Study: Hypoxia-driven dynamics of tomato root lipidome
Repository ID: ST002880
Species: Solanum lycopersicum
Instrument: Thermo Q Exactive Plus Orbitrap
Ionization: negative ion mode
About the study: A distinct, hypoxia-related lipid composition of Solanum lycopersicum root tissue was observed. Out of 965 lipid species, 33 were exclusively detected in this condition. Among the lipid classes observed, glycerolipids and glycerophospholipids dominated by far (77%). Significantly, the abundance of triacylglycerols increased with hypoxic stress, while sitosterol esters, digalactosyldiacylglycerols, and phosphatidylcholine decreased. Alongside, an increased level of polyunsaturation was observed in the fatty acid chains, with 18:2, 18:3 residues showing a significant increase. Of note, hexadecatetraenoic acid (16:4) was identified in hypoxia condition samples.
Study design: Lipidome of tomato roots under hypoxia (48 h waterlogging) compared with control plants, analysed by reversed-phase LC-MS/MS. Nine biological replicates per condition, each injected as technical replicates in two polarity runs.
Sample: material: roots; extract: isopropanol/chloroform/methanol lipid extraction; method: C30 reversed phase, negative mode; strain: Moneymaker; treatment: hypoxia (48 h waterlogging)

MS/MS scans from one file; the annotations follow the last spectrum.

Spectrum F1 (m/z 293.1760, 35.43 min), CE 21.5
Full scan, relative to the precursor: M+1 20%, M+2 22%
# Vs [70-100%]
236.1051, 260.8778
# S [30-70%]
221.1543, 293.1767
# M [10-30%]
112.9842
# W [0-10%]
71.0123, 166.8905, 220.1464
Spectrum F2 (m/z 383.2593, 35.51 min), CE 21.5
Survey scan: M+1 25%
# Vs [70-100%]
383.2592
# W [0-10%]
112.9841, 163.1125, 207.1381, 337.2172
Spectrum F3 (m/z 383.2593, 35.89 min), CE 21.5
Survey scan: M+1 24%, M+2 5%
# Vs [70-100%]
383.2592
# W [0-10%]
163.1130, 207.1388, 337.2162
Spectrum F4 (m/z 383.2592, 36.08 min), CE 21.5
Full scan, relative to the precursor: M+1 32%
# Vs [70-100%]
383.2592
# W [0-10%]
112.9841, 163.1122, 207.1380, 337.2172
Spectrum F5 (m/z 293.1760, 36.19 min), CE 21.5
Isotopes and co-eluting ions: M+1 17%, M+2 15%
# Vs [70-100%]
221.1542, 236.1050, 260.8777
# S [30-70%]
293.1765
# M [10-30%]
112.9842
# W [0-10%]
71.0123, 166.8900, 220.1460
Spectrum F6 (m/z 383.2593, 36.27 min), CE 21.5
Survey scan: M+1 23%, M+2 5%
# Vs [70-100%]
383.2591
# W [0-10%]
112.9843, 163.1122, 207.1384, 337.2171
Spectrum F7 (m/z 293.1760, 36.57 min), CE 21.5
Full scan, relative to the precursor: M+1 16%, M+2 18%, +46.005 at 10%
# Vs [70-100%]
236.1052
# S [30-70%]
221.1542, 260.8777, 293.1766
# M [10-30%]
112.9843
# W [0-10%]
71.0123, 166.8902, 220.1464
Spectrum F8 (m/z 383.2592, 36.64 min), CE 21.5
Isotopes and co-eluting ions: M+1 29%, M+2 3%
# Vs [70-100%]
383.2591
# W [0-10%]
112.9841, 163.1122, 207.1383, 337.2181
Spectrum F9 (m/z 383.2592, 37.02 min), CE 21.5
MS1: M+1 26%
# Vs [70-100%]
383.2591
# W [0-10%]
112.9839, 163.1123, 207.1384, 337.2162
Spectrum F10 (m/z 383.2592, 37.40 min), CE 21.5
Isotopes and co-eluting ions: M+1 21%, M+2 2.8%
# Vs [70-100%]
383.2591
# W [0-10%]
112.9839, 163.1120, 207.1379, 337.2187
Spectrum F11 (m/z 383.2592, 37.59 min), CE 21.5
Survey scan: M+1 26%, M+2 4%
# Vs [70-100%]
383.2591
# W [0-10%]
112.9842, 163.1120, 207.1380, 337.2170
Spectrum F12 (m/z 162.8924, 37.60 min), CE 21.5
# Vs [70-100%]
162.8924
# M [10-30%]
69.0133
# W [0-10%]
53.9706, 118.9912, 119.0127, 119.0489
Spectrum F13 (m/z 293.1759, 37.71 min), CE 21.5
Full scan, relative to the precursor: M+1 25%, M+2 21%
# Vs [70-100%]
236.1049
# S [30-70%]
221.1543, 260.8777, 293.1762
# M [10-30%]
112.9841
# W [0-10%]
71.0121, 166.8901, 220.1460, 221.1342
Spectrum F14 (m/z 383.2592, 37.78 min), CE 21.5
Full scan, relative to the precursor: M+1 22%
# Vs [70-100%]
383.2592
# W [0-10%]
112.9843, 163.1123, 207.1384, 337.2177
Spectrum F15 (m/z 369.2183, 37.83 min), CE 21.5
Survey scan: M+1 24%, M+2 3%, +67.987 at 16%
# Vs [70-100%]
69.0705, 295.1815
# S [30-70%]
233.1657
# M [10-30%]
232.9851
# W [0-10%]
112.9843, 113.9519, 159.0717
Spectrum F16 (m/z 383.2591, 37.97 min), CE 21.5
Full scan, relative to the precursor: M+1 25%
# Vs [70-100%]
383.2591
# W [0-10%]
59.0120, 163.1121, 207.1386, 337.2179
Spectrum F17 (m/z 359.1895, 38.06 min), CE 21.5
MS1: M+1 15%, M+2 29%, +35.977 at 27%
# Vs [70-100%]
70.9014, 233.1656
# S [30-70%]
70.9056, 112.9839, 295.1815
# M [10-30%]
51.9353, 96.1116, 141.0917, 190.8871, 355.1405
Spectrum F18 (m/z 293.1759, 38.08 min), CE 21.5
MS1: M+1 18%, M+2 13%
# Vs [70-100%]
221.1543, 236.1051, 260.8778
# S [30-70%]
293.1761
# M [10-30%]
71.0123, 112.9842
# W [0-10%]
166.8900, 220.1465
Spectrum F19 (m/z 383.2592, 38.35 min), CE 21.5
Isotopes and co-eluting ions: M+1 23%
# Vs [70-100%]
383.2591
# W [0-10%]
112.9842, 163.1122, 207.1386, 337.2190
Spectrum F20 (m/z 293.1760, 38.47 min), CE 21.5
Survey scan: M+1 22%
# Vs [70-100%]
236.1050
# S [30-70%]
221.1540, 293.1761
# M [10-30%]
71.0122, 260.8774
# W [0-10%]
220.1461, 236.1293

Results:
F1 (293.1760): Ion C17H25O4-, likely [M-H]- of C17H26O4; structure open.
Possible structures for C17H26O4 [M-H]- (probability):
- CC(C)(C)C1=CC(O)(CCC(=O)O)C=C(C(C)(C)C)C1=O 36%
- CCOC(=O)C1=CC(O)(C(C)(C)C)C(=O)C(C(C)(C)C)=C1 4%
- (3,5-ditert-butyl-4-hydroxyphenyl) 3-hydroxypropanoate, CC(C)(C)c1cc(OC(=O)CCO)cc(C(C)(C)C)c1O 4%
- something else 56%
Annotated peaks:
- m/z 221.1543 C14H21O2-
- m/z 236.1051 C13H16O4-•
- m/z 293.1767 C17H25O4- (precursor)
F2 (383.2593): Ion C25H35O3-, likely [M-H]- of C25H36O3; structure open. Likely class: Benzene and substituted derivatives.
Possible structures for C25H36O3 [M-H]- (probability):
- CCOCc1cc(Cc2cc(C)cc(C(C)(C)C)c2O)c(O)c(C(C)(C)C)c1 (in silico) 6%
- CCOCc1cc(C(C)(C)C)cc(Cc2cc(C(C)(C)C)cc(C)c2O)c1O (in silico) 5%
- CCOC(c1cc(C)cc(C(C)(C)C)c1O)c1cc(C)cc(C(C)(C)C)c1O 4%
- something else 85%
Annotated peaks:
- m/z 163.1125 C11H15O-
- m/z 207.1381 C13H19O2-
- m/z 337.2172 C23H29O2-
- m/z 383.2592 C25H35O3- (precursor)
F3 (383.2593): Ion C25H35O3-, likely [M-H]- of C25H36O3; structure open. Likely class: Benzene and substituted derivatives.
Annotated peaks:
- m/z 163.1130 C11H15O-
- m/z 207.1388 C13H19O2-
- m/z 337.2162 C23H29O2-
- m/z 383.2592 C25H35O3- (precursor)
F4 (383.2592): Ion C25H35O3-, likely [M-H]- of C25H36O3; structure open. Likely class: Benzene and substituted derivatives.
Possible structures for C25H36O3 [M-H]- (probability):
- CCOCc1cc(Cc2cc(C)cc(C(C)(C)C)c2O)c(O)c(C(C)(C)C)c1 (in silico) 6%
- CCOCc1cc(C(C)(C)C)cc(Cc2cc(C(C)(C)C)cc(C)c2O)c1O (in silico) 5%
- CCOC(c1cc(C)cc(C(C)(C)C)c1O)c1cc(C)cc(C(C)(C)C)c1O 4%
- something else 85%
Annotated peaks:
- m/z 163.1122 C11H15O-
- m/z 207.1380 C13H19O2-
- m/z 337.2172 C23H29O2-
- m/z 383.2592 C25H35O3- (precursor)
F5 (293.1760): Ion C17H25O4-, likely [M-H]- of C17H26O4; structure open.
Possible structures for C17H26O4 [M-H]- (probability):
- CC(C)(C)C1=CC(O)(CCC(=O)O)C=C(C(C)(C)C)C1=O 36%
- CCOC(=O)C1=CC(O)(C(C)(C)C)C(=O)C(C(C)(C)C)=C1 4%
- (3,5-ditert-butyl-4-hydroxyphenyl) 3-hydroxypropanoate, CC(C)(C)c1cc(OC(=O)CCO)cc(C(C)(C)C)c1O 4%
- something else 56%
Annotated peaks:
- m/z 221.1542 C14H21O2-
- m/z 236.1050 C13H16O4-•
- m/z 293.1765 C17H25O4- (precursor)
F6 (383.2593): Ion C25H35O3-, likely [M-H]- of C25H36O3; structure open.
Possible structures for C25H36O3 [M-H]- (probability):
- CCOCc1cc(Cc2cc(C)cc(C(C)(C)C)c2O)c(O)c(C(C)(C)C)c1 (in silico) 6%
- CCOCc1cc(C(C)(C)C)cc(Cc2cc(C(C)(C)C)cc(C)c2O)c1O (in silico) 5%
- CCOC(c1cc(C)cc(C(C)(C)C)c1O)c1cc(C)cc(C(C)(C)C)c1O 4%
- something else 85%
Annotated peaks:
- m/z 163.1122 C11H15O-
- m/z 207.1384 C13H19O2-
- m/z 337.2171 C23H29O2-
- m/z 383.2591 C25H35O3- (precursor)
F7 (293.1760): Ion C17H25O4-, likely [M-H]- of C17H26O4; structure open.
Possible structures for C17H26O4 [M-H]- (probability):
- CC(C)(C)C1=CC(O)(CCC(=O)O)C=C(C(C)(C)C)C1=O 36%
- CCOC(=O)C1=CC(O)(C(C)(C)C)C(=O)C(C(C)(C)C)=C1 4%
- (3,5-ditert-butyl-4-hydroxyphenyl) 3-hydroxypropanoate, CC(C)(C)c1cc(OC(=O)CCO)cc(C(C)(C)C)c1O 4%
- something else 56%
Annotated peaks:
- m/z 221.1542 C14H21O2-
- m/z 236.1052 C13H16O4-•
- m/z 293.1766 C17H25O4- (precursor)
F8 (383.2592): Ion C25H35O3-, likely [M-H]- of C25H36O3; structure open. Likely class: Benzene and substituted derivatives.
Possible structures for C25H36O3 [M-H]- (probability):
- CCOCc1cc(Cc2cc(C)cc(C(C)(C)C)c2O)c(O)c(C(C)(C)C)c1 (in silico) 6%
- CCOCc1cc(C(C)(C)C)cc(Cc2cc(C(C)(C)C)cc(C)c2O)c1O (in silico) 5%
- CCOC(c1cc(C)cc(C(C)(C)C)c1O)c1cc(C)cc(C(C)(C)C)c1O 4%
- something else 85%
Annotated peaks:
- m/z 163.1122 C11H15O-
- m/z 207.1383 C13H19O2-
- m/z 383.2591 C25H35O3- (precursor)
F9 (383.2592): Ion C25H35O3-, likely [M-H]- of C25H36O3; structure open. Likely class: Benzene and substituted derivatives.
Possible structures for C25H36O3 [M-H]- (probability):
- CCOCc1cc(Cc2cc(C)cc(C(C)(C)C)c2O)c(O)c(C(C)(C)C)c1 (in silico) 6%
- CCOCc1cc(C(C)(C)C)cc(Cc2cc(C(C)(C)C)cc(C)c2O)c1O (in silico) 5%
- CCOC(c1cc(C)cc(C(C)(C)C)c1O)c1cc(C)cc(C(C)(C)C)c1O 4%
- something else 85%
Annotated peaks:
- m/z 163.1123 C11H15O-
- m/z 207.1384 C13H19O2-
- m/z 337.2162 C23H29O2-
- m/z 383.2591 C25H35O3- (precursor)
F10 (383.2592): Ion C25H35O3-, likely [M-H]- of C25H36O3; structure open. Likely class: Benzene and substituted derivatives.
Possible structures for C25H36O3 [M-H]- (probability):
- CCOCc1cc(Cc2cc(C)cc(C(C)(C)C)c2O)c(O)c(C(C)(C)C)c1 (in silico) 6%
- CCOCc1cc(C(C)(C)C)cc(Cc2cc(C(C)(C)C)cc(C)c2O)c1O (in silico) 5%
- CCOC(c1cc(C)cc(C(C)(C)C)c1O)c1cc(C)cc(C(C)(C)C)c1O 4%
- something else 85%
Annotated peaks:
- m/z 163.1120 C11H15O-
- m/z 207.1379 C13H19O2-
- m/z 383.2591 C25H35O3- (precursor)
F11 (383.2592): Ion C25H35O3-, likely [M-H]- of C25H36O3; structure open. Likely class: Benzene and substituted derivatives.
Possible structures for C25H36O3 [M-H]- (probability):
- CCOCc1cc(Cc2cc(C)cc(C(C)(C)C)c2O)c(O)c(C(C)(C)C)c1 (in silico) 6%
- CCOCc1cc(C(C)(C)C)cc(Cc2cc(C(C)(C)C)cc(C)c2O)c1O (in silico) 5%
- CCOC(c1cc(C)cc(C(C)(C)C)c1O)c1cc(C)cc(C(C)(C)C)c1O 4%
- something else 85%
Annotated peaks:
- m/z 163.1120 C11H15O-
- m/z 207.1380 C13H19O2-
- m/z 337.2170 C23H29O2-
- m/z 383.2591 C25H35O3- (precursor)
F12 (162.8924): Unknown.
F13 (293.1759): Ion C17H25O4-, likely [M-H]- of C17H26O4; structure open.
Possible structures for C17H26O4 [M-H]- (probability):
- CC(C)(C)C1=CC(O)(CCC(=O)O)C=C(C(C)(C)C)C1=O 36%
- CCOC(=O)C1=CC(O)(C(C)(C)C)C(=O)C(C(C)(C)C)=C1 4%
- (3,5-ditert-butyl-4-hydroxyphenyl) 3-hydroxypropanoate, CC(C)(C)c1cc(OC(=O)CCO)cc(C(C)(C)C)c1O 4%
- something else 56%
Annotated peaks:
- m/z 221.1342 C17H17-
- m/z 221.1543 C14H21O2-
- m/z 236.1049 C13H16O4-•
- m/z 293.1762 C17H25O4- (precursor)
F14 (383.2592): Ion C25H35O3-, likely [M-H]- of C25H36O3; structure open. Likely class: Benzene and substituted derivatives.
Possible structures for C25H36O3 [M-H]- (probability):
- CCOCc1cc(Cc2cc(C)cc(C(C)(C)C)c2O)c(O)c(C(C)(C)C)c1 (in silico) 6%
- CCOCc1cc(C(C)(C)C)cc(Cc2cc(C(C)(C)C)cc(C)c2O)c1O (in silico) 5%
- CCOC(c1cc(C)cc(C(C)(C)C)c1O)c1cc(C)cc(C(C)(C)C)c1O 4%
- something else 85%
Annotated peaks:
- m/z 163.1123 C11H15O-
- m/z 207.1384 C13H19O2-
- m/z 337.2177 C23H29O2-
- m/z 383.2592 C25H35O3- (precursor)
F15 (369.2183): Precursor ion composition C22H29N2O3-; no structure assigned.
Annotated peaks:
- m/z 69.0705 C5H9-
- m/z 233.1657 C14H21N2O-
- m/z 295.1815 C19H23N2O-
F16 (383.2591): The ion is C25H35O3-.
Possible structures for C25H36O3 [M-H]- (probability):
- CCOC(c1cc(C)cc(C(C)(C)C)c1O)c1cc(C)cc(C(C)(C)C)c1O 14%
- something else 86%
Annotated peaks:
- m/z 163.1121 C11H15O-
- m/z 207.1386 C13H19O2-
- m/z 337.2179 C23H29O2-
- m/z 383.2591 C25H35O3- (precursor)
F17 (359.1895): No confident match or formula.
F18 (293.1759): Ion C17H25O4-, likely [M-H]- of C17H26O4; structure open.
Possible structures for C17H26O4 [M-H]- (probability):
- CC(C)(C)C1=CC(O)(CCC(=O)O)C=C(C(C)(C)C)C1=O 36%
- CCOC(=O)C1=CC(O)(C(C)(C)C)C(=O)C(C(C)(C)C)=C1 4%
- (3,5-ditert-butyl-4-hydroxyphenyl) 3-hydroxypropanoate, CC(C)(C)c1cc(OC(=O)CCO)cc(C(C)(C)C)c1O 4%
- something else 56%
Annotated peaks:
- m/z 221.1543 C14H21O2-
- m/z 236.1051 C13H16O4-•
- m/z 293.1761 C17H25O4- (precursor)
F19 (383.2592): Ion C25H35O3-, likely [M-H]- of C25H36O3; structure open. Likely class: Benzene and substituted derivatives.
Possible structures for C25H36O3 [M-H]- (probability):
- CCOCc1cc(Cc2cc(C)cc(C(C)(C)C)c2O)c(O)c(C(C)(C)C)c1 (in silico) 6%
- CCOCc1cc(C(C)(C)C)cc(Cc2cc(C(C)(C)C)cc(C)c2O)c1O (in silico) 5%
- CCOC(c1cc(C)cc(C(C)(C)C)c1O)c1cc(C)cc(C(C)(C)C)c1O 4%
- something else 85%
Annotated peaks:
- m/z 163.1122 C11H15O-
- m/z 207.1386 C13H19O2-
- m/z 383.2591 C25H35O3- (precursor)
F20 (293.1760): Ion C17H25O4-, likely [M-H]- of C17H26O4; structure open.
Possible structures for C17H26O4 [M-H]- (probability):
- CC(C)(C)C1=CC(O)(CCC(=O)O)C=C(C(C)(C)C)C1=O 37%
- CCOC(=O)C1=CC(O)(C(C)(C)C)C(=O)C(C(C)(C)C)=C1 4%
- (3,5-ditert-butyl-4-hydroxyphenyl) 3-hydroxypropanoate, CC(C)(C)c1cc(OC(=O)CCO)cc(C(C)(C)C)c1O 4%
- something else 55%
Annotated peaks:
- m/z 221.1540 C14H21O2-
- m/z 236.1050 C13H16O4-•
- m/z 293.1761 C17H25O4- (precursor)
